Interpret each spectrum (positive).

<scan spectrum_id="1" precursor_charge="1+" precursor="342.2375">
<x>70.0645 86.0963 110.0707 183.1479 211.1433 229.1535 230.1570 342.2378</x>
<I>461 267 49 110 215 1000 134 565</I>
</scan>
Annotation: Neutral formula C17H31N3O4 ([M+H]+); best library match diprotin A, SMILES CCC(C)C(N)C(=O)N1CCCC1C(=O)NC(C(=O)O)C(C)CC. Regioisomers cannot be ruled out by MS2. (Carboxylic acids and derivatives). tR 1.7 min.
Peak formulas, by exact mass: 70.0645: C4H8N+ | 86.0963: C5H12N+ | 229.1535: C11H21N2O3+ | 342.2378: C17H32N3O4+ precursor

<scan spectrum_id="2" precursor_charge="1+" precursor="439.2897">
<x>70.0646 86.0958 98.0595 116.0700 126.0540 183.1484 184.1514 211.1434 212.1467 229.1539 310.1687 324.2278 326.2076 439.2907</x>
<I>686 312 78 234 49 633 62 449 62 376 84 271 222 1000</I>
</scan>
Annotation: Ion C22H39N4O5+, likely [M+H]+ of C22H38N4O5; structure open. Class: Polypeptides. (p = 0.98). tR 1.7 min.
Peak formulas, by exact mass: 70.0646: C4H8N+ | 86.0958: C5H12N+ | 98.0595: C5H8NO+ | 116.0700: C5H10NO2+ | 126.0540: C6H8NO2+ | 229.1539: C11H21N2O3+ | 324.2278: C17H30N3O3+ | 439.2907: C22H39N4O5+ precursor
Ranked candidates for C22H38N4O5 [M+H]+: CC(C)CC(N)C(=O)N1CCCC1C(=O)N1CCCC1C(=O)NC(CC(C)C)C(=O)O 0.04 | CCC(C)C(NC(=O)C1CCCN1C(=O)C1CCCN1C(=O)C(N)CC(C)C)C(=O)O (in silico) 0.04 | CCC(C)C(N)C(=O)N1CCCC1C(=O)N1CCCC1C(=O)NC(C(=O)O)C(C)CC (in silico) 0.03 | CCC(C)C(N)C(=O)N1CCCC1C(=O)N1CCCC1C(=O)NC(CC(C)C)C(=O)O (in silico) 0.03 | none of these 0.86

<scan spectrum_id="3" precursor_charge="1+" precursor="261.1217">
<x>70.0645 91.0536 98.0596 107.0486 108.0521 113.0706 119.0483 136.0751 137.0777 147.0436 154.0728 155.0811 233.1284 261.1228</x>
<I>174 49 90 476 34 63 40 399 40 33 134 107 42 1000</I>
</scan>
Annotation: Putatively cyclo(tyrosyl-prolyl) (C14H16N2O3, [M+H]+): O=C1C(Cc2ccc(O)cc2)N=C(O)C2CCCN12. Belongs to Carboxylic acids and derivatives. tR 1.8 min.
Peak formulas, by exact mass: 70.0645: C4H8N+ pyrrolinium (proline/pyrrolidine immonium) | 91.0536: C7H7+ benzyl/tropylium | 98.0596: C5H8NO+ | 107.0486: C7H7O+ hydroxybenzyl | 113.0706: C5H9N2O+ | 119.0483: C8H7O+ | 136.0751: C8H10NO+ tyrosine immonium | 147.0436: C9H7O2+ | 155.0811: C7H11N2O2+ from *C1N=C(O)C2CCCN2C1=O | 233.1284: C13H17N2O2+ (CO lost) | 261.1228: C14H17N2O3+ precursor

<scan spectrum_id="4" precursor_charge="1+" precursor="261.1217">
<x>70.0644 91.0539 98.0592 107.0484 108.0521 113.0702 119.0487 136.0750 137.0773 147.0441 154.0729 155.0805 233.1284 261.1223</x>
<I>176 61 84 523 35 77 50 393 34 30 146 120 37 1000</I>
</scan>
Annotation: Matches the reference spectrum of cyclo(tyrosyl-prolyl). Formula C14H16N2O3, ion [M+H]+, structure O=C1C(Cc2ccc(O)cc2)N=C(O)C2CCCN12. (Carboxylic acids and derivatives). tR 1.8 min.
Peak formulas, by exact mass: 70.0644: C4H8N+ pyrrolinium (proline/pyrrolidine immonium) | 91.0539: C7H7+ benzyl/tropylium | 98.0592: C5H8NO+ | 107.0484: C7H7O+ hydroxybenzyl | 113.0702: C5H9N2O+ | 119.0487: C8H7O+ | 136.0750: C8H10NO+ tyrosine immonium | 147.0441: C9H7O2+ | 155.0805: C7H11N2O2+ from *C1N=C(O)C2CCCN2C1=O | 233.1284: C13H17N2O2+ (CO lost) | 261.1223: C14H17N2O3+ precursor

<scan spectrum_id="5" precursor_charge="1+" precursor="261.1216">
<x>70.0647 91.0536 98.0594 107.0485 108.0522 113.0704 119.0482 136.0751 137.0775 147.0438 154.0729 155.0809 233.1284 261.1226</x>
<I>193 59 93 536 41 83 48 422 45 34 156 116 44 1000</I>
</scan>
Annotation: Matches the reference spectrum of cyclo(tyrosyl-prolyl). Formula C14H16N2O3, ion [M+H]+, structure O=C1C(Cc2ccc(O)cc2)N=C(O)C2CCCN12. tR 1.9 min.
Peak formulas, by exact mass: 70.0647: C4H8N+ pyrrolinium (proline/pyrrolidine immonium) | 91.0536: C7H7+ benzyl/tropylium | 98.0594: C5H8NO+ | 107.0485: C7H7O+ hydroxybenzyl | 113.0704: C5H9N2O+ | 119.0482: C8H7O+ | 136.0751: C8H10NO+ tyrosine immonium | 147.0438: C9H7O2+ | 155.0809: C7H11N2O2+ from *C1N=C(O)C2CCCN2C1=O | 233.1284: C13H17N2O2+ (CO lost) | 261.1226: C14H17N2O3+ precursor

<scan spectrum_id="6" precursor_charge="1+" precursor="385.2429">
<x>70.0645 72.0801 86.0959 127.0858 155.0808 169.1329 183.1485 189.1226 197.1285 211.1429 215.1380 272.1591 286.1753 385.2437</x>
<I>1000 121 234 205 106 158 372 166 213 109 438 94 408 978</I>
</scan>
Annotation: Ion C18H33N4O5+, likely [M+H]+ of C18H32N4O5; structure open. Class: Polypeptides. (p = 0.98). tR 1.9 min.
Peak formulas, by exact mass: 70.0645: C4H8N+ | 72.0801: C4H10N+ | 86.0959: C5H12N+ | 127.0858: C6H11N2O+ | 155.0808: C7H11N2O2+ | 169.1329: C9H17N2O+ | 189.1226: C8H17N2O3+ | 197.1285: C10H17N2O2+ | 215.1380: C10H19N2O3+ | 272.1591: C12H22N3O4+ | 286.1753: C13H24N3O4+ (C5H9NO lost) | 385.2437: C18H33N4O5+ precursor

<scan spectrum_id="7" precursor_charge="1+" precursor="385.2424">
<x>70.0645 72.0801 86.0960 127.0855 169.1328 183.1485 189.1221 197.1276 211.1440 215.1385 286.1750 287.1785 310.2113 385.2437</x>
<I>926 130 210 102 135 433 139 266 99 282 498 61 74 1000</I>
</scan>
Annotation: Ion C18H33N4O5+, likely [M+H]+ of C18H32N4O5; structure open. Class: Polypeptides. (p = 0.96). tR 1.9 min.
Peak formulas, by exact mass: 70.0645: C4H8N+ | 72.0801: C4H10N+ | 86.0960: C5H12N+ | 127.0855: C6H11N2O+ | 169.1328: C9H17N2O+ | 189.1221: C8H17N2O3+ | 197.1276: C10H17N2O2+ | 215.1385: C10H19N2O3+ | 286.1750: C13H24N3O4+ (C5H9NO lost) | 310.2113: C16H28N3O3+ (C2H5NO2 lost) | 385.2437: C18H33N4O5+ precursor

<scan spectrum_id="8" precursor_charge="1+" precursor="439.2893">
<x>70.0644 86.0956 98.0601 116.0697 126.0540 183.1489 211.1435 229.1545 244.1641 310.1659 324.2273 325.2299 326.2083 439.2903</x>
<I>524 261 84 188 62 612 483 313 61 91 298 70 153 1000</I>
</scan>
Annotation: Ion C22H39N4O5+, likely [M+H]+ of C22H38N4O5; structure open. Class: Polypeptides. (p = 0.96). tR 1.9 min.
Peak formulas, by exact mass: 70.0644: C4H8N+ | 86.0956: C5H12N+ | 98.0601: C5H8NO+ | 116.0697: C5H10NO2+ | 126.0540: C6H8NO2+ | 229.1545: C11H21N2O3+ | 244.1641: C11H22N3O3+ | 310.1659: C16H24NO5+ | 324.2273: C17H30N3O3+ | 439.2903: C22H39N4O5+ precursor
Ranked candidates for C22H38N4O5 [M+H]+: CC(C)CC(N)C(=O)N1CCCC1C(=O)N1CCCC1C(=O)NC(CC(C)C)C(=O)O 0.04 | CCC(C)C(NC(=O)C1CCCN1C(=O)C1CCCN1C(=O)C(N)CC(C)C)C(=O)O (in silico) 0.04 | CCC(C)C(N)C(=O)N1CCCC1C(=O)N1CCCC1C(=O)NC(C(=O)O)C(C)CC (in silico) 0.03 | CCC(C)C(N)C(=O)N1CCCC1C(=O)N1CCCC1C(=O)NC(CC(C)C)C(=O)O (in silico) 0.03 | none of these 0.86

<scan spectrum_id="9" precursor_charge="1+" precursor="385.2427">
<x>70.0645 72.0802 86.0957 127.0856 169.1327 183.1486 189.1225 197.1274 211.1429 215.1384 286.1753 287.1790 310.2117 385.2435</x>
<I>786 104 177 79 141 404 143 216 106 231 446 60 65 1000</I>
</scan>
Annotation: Ion C18H33N4O5+, likely [M+H]+ of C18H32N4O5; structure open. Class: Polypeptides. (p = 0.96). tR 1.9 min.
Peak formulas, by exact mass: 70.0645: C4H8N+ | 72.0802: C4H10N+ | 86.0957: C5H12N+ | 127.0856: C6H11N2O+ | 169.1327: C9H17N2O+ | 189.1225: C8H17N2O3+ | 197.1274: C10H17N2O2+ | 215.1384: C10H19N2O3+ | 286.1753: C13H24N3O4+ (C5H9NO lost) | 310.2117: C16H28N3O3+ (C2H5NO2 lost) | 385.2435: C18H33N4O5+ precursor

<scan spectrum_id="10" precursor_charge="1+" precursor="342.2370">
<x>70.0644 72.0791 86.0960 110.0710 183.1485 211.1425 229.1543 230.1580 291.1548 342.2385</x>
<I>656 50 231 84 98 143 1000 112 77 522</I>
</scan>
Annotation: Neutral formula C17H31N3O4 ([M+H]+); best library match diprotin A, SMILES CCC(C)C(NC(=O)C1CCCN1C(=O)C(N)C(C)CC)C(=O)O. Stereochemistry is not determined. tR 2.0 min.
Peak formulas, by exact mass: 70.0644: C4H8N+ | 72.0791: C4H10N+ | 86.0960: C5H12N+ | 229.1543: C11H21N2O3+ | 342.2385: C17H32N3O4+ precursor

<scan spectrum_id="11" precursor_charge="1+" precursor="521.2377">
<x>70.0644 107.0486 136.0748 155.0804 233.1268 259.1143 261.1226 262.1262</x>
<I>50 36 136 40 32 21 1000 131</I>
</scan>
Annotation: Ion formula C28H33N4O6+; adduct and structure open. (p = 1.00). tR 2.0 min.
Peak formulas, by exact mass: 70.0644: C4H8N+ | 136.0748: C8H10NO+ | 155.0804: C7H11N2O2+ | 261.1226: C14H17N2O3+

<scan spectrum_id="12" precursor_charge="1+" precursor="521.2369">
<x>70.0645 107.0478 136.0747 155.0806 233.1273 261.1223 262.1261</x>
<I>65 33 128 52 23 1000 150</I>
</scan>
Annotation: Ion formula C28H33N4O6+; adduct and structure open. Class: Carboxylic acids and derivatives. (p = 1.00). tR 2.0 min.
Peak formulas, by exact mass: 70.0645: C4H8N+ | 136.0747: C8H10NO+ | 155.0806: C7H11N2O2+ | 261.1223: C14H17N2O3+

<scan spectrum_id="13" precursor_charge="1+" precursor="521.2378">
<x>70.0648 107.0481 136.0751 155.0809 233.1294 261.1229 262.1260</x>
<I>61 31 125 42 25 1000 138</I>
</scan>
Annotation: Ion formula C28H33N4O6+; adduct and structure open. Class: Carboxylic acids and derivatives. (p = 1.00). tR 2.0 min.
Peak formulas, by exact mass: 70.0648: C4H8N+ | 136.0751: C8H10NO+ | 155.0809: C7H11N2O2+ | 261.1229: C14H17N2O3+

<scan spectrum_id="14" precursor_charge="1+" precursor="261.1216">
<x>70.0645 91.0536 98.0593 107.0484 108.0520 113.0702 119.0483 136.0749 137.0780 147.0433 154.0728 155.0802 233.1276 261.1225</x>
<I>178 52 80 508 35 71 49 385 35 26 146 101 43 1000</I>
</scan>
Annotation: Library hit: cyclo(tyrosyl-prolyl); C14H16N2O3; [M+H]+; O=C1C(Cc2ccc(O)cc2)N=C(O)C2CCCN12. tR 2.0 min.
Peak formulas, by exact mass: 70.0645: C4H8N+ pyrrolinium (proline/pyrrolidine immonium) | 91.0536: C7H7+ benzyl/tropylium | 98.0593: C5H8NO+ | 107.0484: C7H7O+ hydroxybenzyl | 113.0702: C5H9N2O+ | 119.0483: C8H7O+ | 136.0749: C8H10NO+ tyrosine immonium | 147.0433: C9H7O2+ | 155.0802: C7H11N2O2+ from *C1N=C(O)C2CCCN2C1=O | 233.1276: C13H17N2O2+ (CO lost)

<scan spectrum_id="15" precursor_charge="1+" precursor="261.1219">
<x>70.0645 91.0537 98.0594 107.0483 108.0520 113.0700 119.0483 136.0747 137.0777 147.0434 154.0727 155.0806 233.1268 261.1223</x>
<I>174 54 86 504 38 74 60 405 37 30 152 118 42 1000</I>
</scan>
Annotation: cyclo(tyrosyl-prolyl), C14H16N2O3, [M+H]+, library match (level 2). SMILES O=C1C(Cc2ccc(O)cc2)N=C(O)C2CCCN12. Class: Carboxylic acids and derivatives. tR 2.1 min.
Peak formulas, by exact mass: 70.0645: C4H8N+ pyrrolinium (proline/pyrrolidine immonium) | 91.0537: C7H7+ benzyl/tropylium | 98.0594: C5H8NO+ | 107.0483: C7H7O+ hydroxybenzyl | 113.0700: C5H9N2O+ | 119.0483: C8H7O+ | 136.0747: C8H10NO+ tyrosine immonium | 147.0434: C9H7O2+ | 155.0806: C7H11N2O2+ from *C1N=C(O)C2CCCN2C1=O | 233.1268: C13H17N2O2+ (CO lost) | 261.1223: C14H17N2O3+ precursor

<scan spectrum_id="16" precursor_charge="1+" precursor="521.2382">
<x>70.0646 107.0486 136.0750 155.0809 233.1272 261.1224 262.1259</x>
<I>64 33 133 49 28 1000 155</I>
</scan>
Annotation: Ion formula C28H33N4O6+; adduct and structure open. Class: Carboxylic acids and derivatives. (p = 1.00). tR 2.1 min.
Peak formulas, by exact mass: 70.0646: C4H8N+ | 136.0750: C8H10NO+ | 155.0809: C7H11N2O2+ | 261.1224: C14H17N2O3+

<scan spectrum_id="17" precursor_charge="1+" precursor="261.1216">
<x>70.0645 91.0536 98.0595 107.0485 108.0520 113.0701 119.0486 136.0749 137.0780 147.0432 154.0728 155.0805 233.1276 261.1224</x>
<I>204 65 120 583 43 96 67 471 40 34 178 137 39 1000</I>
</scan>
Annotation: C14H16N2O3, seen as [M+H]+. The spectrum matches cyclo(tyrosyl-prolyl), O=C1C(Cc2ccc(O)cc2)N=C(O)C2CCCN12 (MSI level 2). tR 2.1 min.
Peak formulas, by exact mass: 70.0645: C4H8N+ pyrrolinium (proline/pyrrolidine immonium) | 91.0536: C7H7+ benzyl/tropylium | 98.0595: C5H8NO+ | 107.0485: C7H7O+ hydroxybenzyl | 113.0701: C5H9N2O+ | 119.0486: C8H7O+ | 136.0749: C8H10NO+ tyrosine immonium | 147.0432: C9H7O2+ | 155.0805: C7H11N2O2+ from *C1N=C(O)C2CCCN2C1=O | 233.1276: C13H17N2O2+ (CO lost) | 261.1224: C14H17N2O3+ precursor

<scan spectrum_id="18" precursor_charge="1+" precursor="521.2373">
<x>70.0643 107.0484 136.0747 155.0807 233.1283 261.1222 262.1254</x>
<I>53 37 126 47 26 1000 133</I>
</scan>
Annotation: Ion formula C28H33N4O6+; adduct and structure open. Class: Carboxylic acids and derivatives. (p = 1.00). tR 2.1 min.
Peak formulas, by exact mass: 70.0643: C4H8N+ | 136.0747: C8H10NO+ | 155.0807: C7H11N2O2+ | 261.1222: C14H17N2O3+

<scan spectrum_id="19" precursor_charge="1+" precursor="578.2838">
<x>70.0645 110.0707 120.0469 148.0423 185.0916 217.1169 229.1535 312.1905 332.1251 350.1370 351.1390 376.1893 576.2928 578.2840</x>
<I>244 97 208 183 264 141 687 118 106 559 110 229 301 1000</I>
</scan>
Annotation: Ion C24H44N5O9S+, likely [M+H]+ of C24H43N5O9S; structure open. Class: Polypeptides. (p = 0.97). tR 2.1 min.
Peak formulas, by exact mass: 70.0645: C4H8N+ | 110.0707: C5H8N3+ | 120.0469: C4H10NOS+ | 148.0423: C5H10NO2S+ | 185.0916: C8H13N2O3+ | 217.1169: C9H17N2O4+ | 229.1535: C11H21N2O3+ | 578.2840: C24H44N5O9S+ precursor

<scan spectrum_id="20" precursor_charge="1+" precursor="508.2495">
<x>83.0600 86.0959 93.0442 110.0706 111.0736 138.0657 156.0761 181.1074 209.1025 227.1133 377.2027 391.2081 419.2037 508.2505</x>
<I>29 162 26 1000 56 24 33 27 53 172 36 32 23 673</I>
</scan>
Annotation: Ion C22H34N7O7+, likely [M+H]+ of C22H33N7O7; structure open. Class: Polypeptides. (p = 0.96). tR 2.1 min.
Peak formulas, by exact mass: 86.0959: C5H12N+ | 110.0706: C5H8N3+ | 508.2505: C22H34N7O7+ precursor
Ranked candidates for C22H33N7O7 [M+H]+: CCC(C)C(NC(=O)CNC(=O)C1CCC(=O)N1)C(=O)NC(Cc1cnc[nH]1)C(=O)NC(C)C(=O)O (in silico) 0.21 | none of these 0.79

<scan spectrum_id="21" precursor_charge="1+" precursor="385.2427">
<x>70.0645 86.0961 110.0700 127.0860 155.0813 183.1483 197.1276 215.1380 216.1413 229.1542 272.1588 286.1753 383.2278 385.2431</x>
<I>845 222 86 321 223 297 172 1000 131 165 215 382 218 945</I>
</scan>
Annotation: Ion C18H33N4O5+, likely [M+H]+ of C18H32N4O5; structure open. Class: Polypeptides. (p = 0.98). tR 2.1 min.
Peak formulas, by exact mass: 70.0645: C4H8N+ | 86.0961: C5H12N+ | 110.0700: C5H8N3+ | 127.0860: C6H11N2O+ | 155.0813: C7H11N2O2+ | 197.1276: C10H17N2O2+ | 215.1380: C10H19N2O3+ | 229.1542: C11H21N2O3+ | 272.1588: C12H22N3O4+ | 286.1753: C13H24N3O4+ (C5H9NO lost) | 385.2431: C18H33N4O5+ precursor

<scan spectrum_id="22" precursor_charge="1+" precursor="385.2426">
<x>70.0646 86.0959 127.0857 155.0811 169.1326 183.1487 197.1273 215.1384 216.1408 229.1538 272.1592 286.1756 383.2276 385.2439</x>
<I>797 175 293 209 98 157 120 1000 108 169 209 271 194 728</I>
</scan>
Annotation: Ion C18H33N4O5+, likely [M+H]+ of C18H32N4O5; structure open. Class: Polypeptides. (p = 0.98). tR 2.2 min.
Peak formulas, by exact mass: 70.0646: C4H8N+ | 86.0959: C5H12N+ | 127.0857: C6H11N2O+ | 155.0811: C7H11N2O2+ | 169.1326: C9H17N2O+ | 197.1273: C10H17N2O2+ | 215.1384: C10H19N2O3+ | 229.1538: C11H21N2O3+ | 272.1592: C12H22N3O4+ | 286.1756: C13H24N3O4+ (C5H9NO lost) | 385.2439: C18H33N4O5+ precursor

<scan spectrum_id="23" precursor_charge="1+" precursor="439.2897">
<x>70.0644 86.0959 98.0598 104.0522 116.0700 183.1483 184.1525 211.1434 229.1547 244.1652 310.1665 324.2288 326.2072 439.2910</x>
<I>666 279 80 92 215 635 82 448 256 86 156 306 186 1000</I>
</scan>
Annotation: Ion C22H39N4O5+, likely [M+H]+ of C22H38N4O5; structure open. (p = 0.96). tR 2.2 min.
Peak formulas, by exact mass: 70.0644: C4H8N+ | 86.0959: C5H12N+ | 98.0598: C5H8NO+ | 116.0700: C5H10NO2+ | 229.1547: C11H21N2O3+ | 244.1652: C11H22N3O3+ | 310.1665: C16H24NO5+ | 324.2288: C17H30N3O3+ | 439.2910: C22H39N4O5+ precursor
Ranked candidates for C22H38N4O5 [M+H]+: CC(C)CC(N)C(=O)N1CCCC1C(=O)N1CCCC1C(=O)NC(CC(C)C)C(=O)O 0.04 | CCC(C)C(NC(=O)C1CCCN1C(=O)C1CCCN1C(=O)C(N)CC(C)C)C(=O)O (in silico) 0.04 | CCC(C)C(N)C(=O)N1CCCC1C(=O)N1CCCC1C(=O)NC(C(=O)O)C(C)CC (in silico) 0.03 | CCC(C)C(N)C(=O)N1CCCC1C(=O)N1CCCC1C(=O)NC(CC(C)C)C(=O)O (in silico) 0.03 | none of these 0.86

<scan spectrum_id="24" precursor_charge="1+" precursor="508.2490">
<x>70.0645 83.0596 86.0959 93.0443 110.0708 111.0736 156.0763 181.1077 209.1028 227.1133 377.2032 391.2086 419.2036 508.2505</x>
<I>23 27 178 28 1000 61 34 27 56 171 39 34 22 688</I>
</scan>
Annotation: Ion C22H34N7O7+, likely [M+H]+ of C22H33N7O7; structure open. Class: Polypeptides. (p = 0.96). tR 2.2 min.
Peak formulas, by exact mass: 86.0959: C5H12N+ | 110.0708: C5H8N3+ | 508.2505: C22H34N7O7+ precursor
Ranked candidates for C22H33N7O7 [M+H]+: CCC(C)C(NC(=O)CNC(=O)C1CCC(=O)N1)C(=O)NC(Cc1cnc[nH]1)C(=O)NC(C)C(=O)O (in silico) 0.21 | none of these 0.79

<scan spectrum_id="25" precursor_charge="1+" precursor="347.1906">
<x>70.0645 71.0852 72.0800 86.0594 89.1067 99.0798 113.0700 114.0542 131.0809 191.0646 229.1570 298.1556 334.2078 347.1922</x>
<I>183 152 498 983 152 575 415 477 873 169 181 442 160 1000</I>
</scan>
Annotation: Ion formula C17H28N2NaO4+; adduct and structure open. This ion alone may not settle the call. (p = 0.91). tR 2.2 min.
Peak formulas, by exact mass: 70.0645: C4H8N+ | 71.0852: C5H11+ | 72.0800: C4H10N+ | 86.0594: C4H8NO+ | 89.1067: C4H13N2+ | 99.0798: C6H11O+ | 131.0809: C5H11N2O2+ | 347.1922: C17H28N2NaO4+ precursor

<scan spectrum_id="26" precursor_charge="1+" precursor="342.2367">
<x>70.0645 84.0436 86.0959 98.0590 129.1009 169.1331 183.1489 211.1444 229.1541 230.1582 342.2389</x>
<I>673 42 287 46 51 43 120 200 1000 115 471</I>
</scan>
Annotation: [M+H]+, C17H31N3O4, CCC(C)C(N)C(=O)N1CCCC1C(=O)NC(C(=O)O)C(C)CC, diprotin A [level 2] Stereochemistry is not determined. tR 2.2 min.
Peak formulas, by exact mass: 70.0645: C4H8N+ | 84.0436: C4H6NO+ | 86.0959: C5H12N+ | 98.0590: C5H8NO+ | 129.1009: C6H13N2O+ | 229.1541: C11H21N2O3+ | 342.2389: C17H32N3O4+ precursor

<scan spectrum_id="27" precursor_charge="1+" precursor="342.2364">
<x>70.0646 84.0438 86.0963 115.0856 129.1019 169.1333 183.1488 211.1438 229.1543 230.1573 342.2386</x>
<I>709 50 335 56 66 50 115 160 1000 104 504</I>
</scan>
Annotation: Ion C17H32N3O4+, likely [M+H]+ of C17H31N3O4; structure open. (p = 0.77). tR 2.2 min.
Peak formulas, by exact mass: 70.0646: C4H8N+ | 84.0438: C4H6NO+ | 86.0963: C5H12N+ | 115.0856: C5H11N2O+ | 129.1019: C6H13N2O+ | 169.1333: C9H17N2O+ | 229.1543: C11H21N2O3+ | 342.2386: C17H32N3O4+ precursor
Ranked candidates for C17H31N3O4 [M+H]+: diprotin A, CCC(C)C(N)C(=O)N1CCCC1C(=O)NC(C(=O)O)C(C)CC 0.19 | Leu-Pro-Ile, CCC(C)C(NC(=O)C1CCCN1C(=O)C(N)CC(C)C)C(=O)O 0.05 | Ile-Pro-Leu, CCC(C)C(N)C(=O)N1CCCC1C(=O)NC(CC(C)C)C(=O)O 0.04 | none of these 0.72

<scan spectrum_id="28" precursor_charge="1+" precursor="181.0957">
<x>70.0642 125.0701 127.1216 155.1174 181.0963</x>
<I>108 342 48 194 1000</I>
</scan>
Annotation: Ion formula C9H13N2O2+; adduct and structure open. May be an in-source fragment. (p = 0.97). tR 2.2 min.
Peak formulas, by exact mass: 70.0642: C4H8N+ | 125.0701: C6H9N2O+ (C3H4O lost) | 181.0963: C9H13N2O2+ precursor

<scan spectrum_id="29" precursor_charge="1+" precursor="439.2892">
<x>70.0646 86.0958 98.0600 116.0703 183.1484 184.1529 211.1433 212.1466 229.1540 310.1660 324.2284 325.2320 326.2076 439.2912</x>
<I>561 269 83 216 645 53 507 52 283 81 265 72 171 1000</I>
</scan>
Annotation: Ion C22H39N4O5+, likely [M+H]+ of C22H38N4O5; structure open. Class: Polypeptides. (p = 0.96). tR 2.2 min.
Peak formulas, by exact mass: 70.0646: C4H8N+ | 86.0958: C5H12N+ | 98.0600: C5H8NO+ | 116.0703: C5H10NO2+ | 229.1540: C11H21N2O3+ | 310.1660: C16H24NO5+ | 324.2284: C17H30N3O3+ | 439.2912: C22H39N4O5+ precursor
Ranked candidates for C22H38N4O5 [M+H]+: CC(C)CC(N)C(=O)N1CCCC1C(=O)N1CCCC1C(=O)NC(CC(C)C)C(=O)O 0.04 | CCC(C)C(NC(=O)C1CCCN1C(=O)C1CCCN1C(=O)C(N)CC(C)C)C(=O)O (in silico) 0.04 | CCC(C)C(N)C(=O)N1CCCC1C(=O)N1CCCC1C(=O)NC(C(=O)O)C(C)CC (in silico) 0.03 | CCC(C)C(N)C(=O)N1CCCC1C(=O)N1CCCC1C(=O)NC(CC(C)C)C(=O)O (in silico) 0.03 | none of these 0.86

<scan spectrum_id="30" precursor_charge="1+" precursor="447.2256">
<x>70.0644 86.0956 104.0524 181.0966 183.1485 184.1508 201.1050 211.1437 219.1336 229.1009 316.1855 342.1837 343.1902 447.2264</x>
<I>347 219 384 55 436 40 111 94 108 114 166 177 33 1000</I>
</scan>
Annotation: Ion C19H35N4O6S+, likely [M+H]+ of C19H34N4O6S; structure open. (p = 1.00). tR 2.2 min.
Peak formulas, by exact mass: 70.0644: C4H8N+ | 86.0956: C5H12N+ | 104.0524: C4H10NS+ | 181.0966: C9H13N2O2+ | 201.1050: C9H17N2OS+ | 219.1336: C9H19N2O4+ | 447.2264: C19H35N4O6S+ precursor
Ranked candidates for C19H34N4O6S [M+H]+: CCC(C)C(NC(=O)C1CCCN1C(=O)C(N)CCSC)C(=O)NC(CO)C(=O)O (in silico) 0.08 | CSCCC(N)C(=O)N1CCCC1C(=O)NC(CC(C)C)C(=O)NC(CO)C(=O)O (in silico) 0.06 | none of these 0.86

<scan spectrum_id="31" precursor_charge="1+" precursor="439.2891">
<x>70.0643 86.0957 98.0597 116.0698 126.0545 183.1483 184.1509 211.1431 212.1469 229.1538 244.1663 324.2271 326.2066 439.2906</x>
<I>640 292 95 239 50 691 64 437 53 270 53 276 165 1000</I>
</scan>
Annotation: Ion C22H39N4O5+, likely [M+H]+ of C22H38N4O5; structure open. (p = 0.97). tR 2.2 min.
Peak formulas, by exact mass: 70.0643: C4H8N+ | 86.0957: C5H12N+ | 98.0597: C5H8NO+ | 116.0698: C5H10NO2+ | 126.0545: C6H8NO2+ | 229.1538: C11H21N2O3+ | 324.2271: C17H30N3O3+ | 326.2066: C16H28N3O4+ | 439.2906: C22H39N4O5+ precursor
Ranked candidates for C22H38N4O5 [M+H]+: CC(C)CC(N)C(=O)N1CCCC1C(=O)N1CCCC1C(=O)NC(CC(C)C)C(=O)O 0.04 | CCC(C)C(NC(=O)C1CCCN1C(=O)C1CCCN1C(=O)C(N)CC(C)C)C(=O)O (in silico) 0.04 | CCC(C)C(N)C(=O)N1CCCC1C(=O)N1CCCC1C(=O)NC(C(=O)O)C(C)CC (in silico) 0.03 | CCC(C)C(N)C(=O)N1CCCC1C(=O)N1CCCC1C(=O)NC(CC(C)C)C(=O)O (in silico) 0.03 | none of these 0.86

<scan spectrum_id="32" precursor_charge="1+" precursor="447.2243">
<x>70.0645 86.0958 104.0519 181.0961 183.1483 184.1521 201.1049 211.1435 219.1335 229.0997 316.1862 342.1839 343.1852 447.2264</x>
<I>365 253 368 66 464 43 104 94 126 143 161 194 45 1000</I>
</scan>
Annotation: Ion C19H35N4O6S+, likely [M+H]+ of C19H34N4O6S; structure open. (p = 1.00). tR 2.2 min.
Peak formulas, by exact mass: 70.0645: C4H8N+ | 86.0958: C5H12N+ | 104.0519: C4H10NS+ | 181.0961: C9H13N2O2+ | 201.1049: C9H17N2OS+ | 219.1335: C9H19N2O4+ | 447.2264: C19H35N4O6S+ precursor
Ranked candidates for C19H34N4O6S [M+H]+: CCC(C)C(NC(=O)C1CCCN1C(=O)C(N)CCSC)C(=O)NC(CO)C(=O)O (in silico) 0.08 | CSCCC(N)C(=O)N1CCCC1C(=O)NC(CC(C)C)C(=O)NC(CO)C(=O)O (in silico) 0.06 | none of these 0.86

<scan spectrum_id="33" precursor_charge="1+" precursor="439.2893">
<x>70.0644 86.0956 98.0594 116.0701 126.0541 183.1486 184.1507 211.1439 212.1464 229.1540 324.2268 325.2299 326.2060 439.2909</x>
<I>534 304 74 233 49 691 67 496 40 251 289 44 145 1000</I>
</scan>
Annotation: Ion C22H39N4O5+, likely [M+H]+ of C22H38N4O5; structure open. Class: Polypeptides. (p = 0.96). tR 2.3 min.
Peak formulas, by exact mass: 70.0644: C4H8N+ | 86.0956: C5H12N+ | 98.0594: C5H8NO+ | 116.0701: C5H10NO2+ | 126.0541: C6H8NO2+ | 229.1540: C11H21N2O3+ | 324.2268: C17H30N3O3+ | 326.2060: C16H28N3O4+ | 439.2909: C22H39N4O5+ precursor
Ranked candidates for C22H38N4O5 [M+H]+: CC(C)CC(N)C(=O)N1CCCC1C(=O)N1CCCC1C(=O)NC(CC(C)C)C(=O)O 0.04 | CCC(C)C(NC(=O)C1CCCN1C(=O)C1CCCN1C(=O)C(N)CC(C)C)C(=O)O (in silico) 0.04 | CCC(C)C(N)C(=O)N1CCCC1C(=O)N1CCCC1C(=O)NC(C(=O)O)C(C)CC (in silico) 0.03 | CCC(C)C(N)C(=O)N1CCCC1C(=O)N1CCCC1C(=O)NC(CC(C)C)C(=O)O (in silico) 0.03 | none of these 0.86

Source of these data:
Organism: Burkholderia
MS platform: impact
Time: 24 h
Strain: Burkholderia thailandensis E264
Extract: solid-phase extraction
Medium: LB
Study: Burkholderia trimethoprim LB
Repository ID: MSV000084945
